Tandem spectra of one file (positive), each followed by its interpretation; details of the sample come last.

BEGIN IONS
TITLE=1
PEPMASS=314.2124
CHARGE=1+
146.058 109
147.067 27
159.066 96
160.074 29 C10H10NO+ loss of C10H18O
172.077 74 C11H10NO+ loss of C9H18O
173.083 23
174.056 48 C10H8NO2+ loss of C10H20
175.063 418
176.066 57
184.072 40
188.072 218 C11H10NO2+ loss of C9H18
189.075 77
198.092 47 C13H12NO+ loss of C7H16O
200.074 28
202.088 75 C12H12NO2+ loss of C8H16
210.098 23
244.135 26 C15H18NO2+ loss of C5H10
245.102 32
263.118 25
296.201 36 C20H26NO+ loss of H2O
312.224 70
314.212 999 C20H28NO2+ precursor
END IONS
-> Likely formula C20H27NO2 ([M+H]+, ion C20H28NO2+). Confidence 0.94. Retention time: 5.0 min.
Chance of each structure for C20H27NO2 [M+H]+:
0.22 1-hydroxy-2-[(Z)-undec-4-enyl]quinolin-4-one, CCCCCCC=CCCCc1cc(=O)c2ccccc2n1O
0.03 CCCCCCC=CCCCc1[nH]c2ccccc2c(=O)c1O (in silico)
0.75 not listed

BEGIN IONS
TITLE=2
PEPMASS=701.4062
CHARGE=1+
88.041 77
95.016 82
97.027 82
153.123 100 C8H18NaO+
169.048 82
189.145 75
211.130 119 C10H20NaO3+
213.126 72
315.109 712
316.108 224
317.106 105 C10H21O11+
333.114 296
357.198 121
407.278 999
408.284 224
409.296 331
410.298 89
503.243 544
504.254 201
553.332 296 C28H50NaO9+ loss of C6H12O4
699.391 794
701.409 446 C34H62NaO13+ precursor
END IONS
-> Likely formula C34H62O13 ([M+Na]+, ion C34H62NaO13+). Confidence 0.95. Retention time: 5.2 min.
Chance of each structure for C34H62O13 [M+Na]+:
0.24 CCCCCCCCCC(CC(=O)O)OC(=O)CC(CCCCCCC)OC1OC(C)C(O)C(O)C1OC1OC(C)C(O)C(O)C1O
0.04 CCCCCCCCCC(CC(=O)O)OC(=O)CC(CCCCCCC)OC1OC(C)C(O)C(O)C1(O)C1OC(C)C(O)C(O)C1O
0.04 CCCCCCCCCC(CC(=O)O)OC(=O)CC(CCCCCCC)OC1OC(C)C(O)C(OC2OC(C)C(O)C(O)C2O)C1O
0.04 CCCCCCCCC(CC(=O)O)OC(=O)CC(CCCCCCCC)OC1OC(C)C(O)C(O)C1OC1OC(C)C(O)C(O)C1O
0.03 CCCCCCCCCC(CC(=O)OC(CCCCCCC)CC(=O)O)OC1OC(C)C(O)C(O)C1OC1OC(C)C(O)C(O)C1O
0.61 not listed

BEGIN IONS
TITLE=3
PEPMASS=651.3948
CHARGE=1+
85.023 42
97.065 42 C6H9O+
111.071 41
113.063 46
129.054 62 C6H9O3+
135.116 291 C10H15+
153.050 82
153.127 999 C10H17O+
154.131 91
159.064 46 C7H11O4+
171.064 121 C8H11O4+
171.137 605 C10H19O2+
172.140 134
189.147 97 C10H21O3+
195.064 48 C10H11O4+
201.071 49 C16H9+
213.076 62 C10H13O5+
239.095 110
240.096 70
257.102 71 C12H17O6+
275.104 99 C19H15O2+
293.121 110 C12H21O8+
END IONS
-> Likely formula C32H58O13 ([M+H]+, ion C32H59O13+). Confidence 0.96. Retention time: 4.9 min.
Chance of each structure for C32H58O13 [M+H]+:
0.49 Rha-Rha-C10-C10, CCCCCCCC(CC(=O)O)OC(=O)CC(CCCCCCC)OC1OC(C)C(O)C(O)C1OC1OC(C)C(O)C(O)C1O
0.10 CCCCCCCC(CC(=O)O)OC(=O)CC(CCCCCCC)OC1OC(C)C(O)C(OC2OC(C)C(O)C(O)C2O)C1O
0.41 not listed

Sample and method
Organism or sample type: Pseudomonas aeruginosa
Acquired on: microTOF LC
Genotype: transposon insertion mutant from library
Extract: ethyl acetate/methanol
Strain: PA14
Data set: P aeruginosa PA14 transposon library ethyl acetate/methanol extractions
Keywords: proteomics
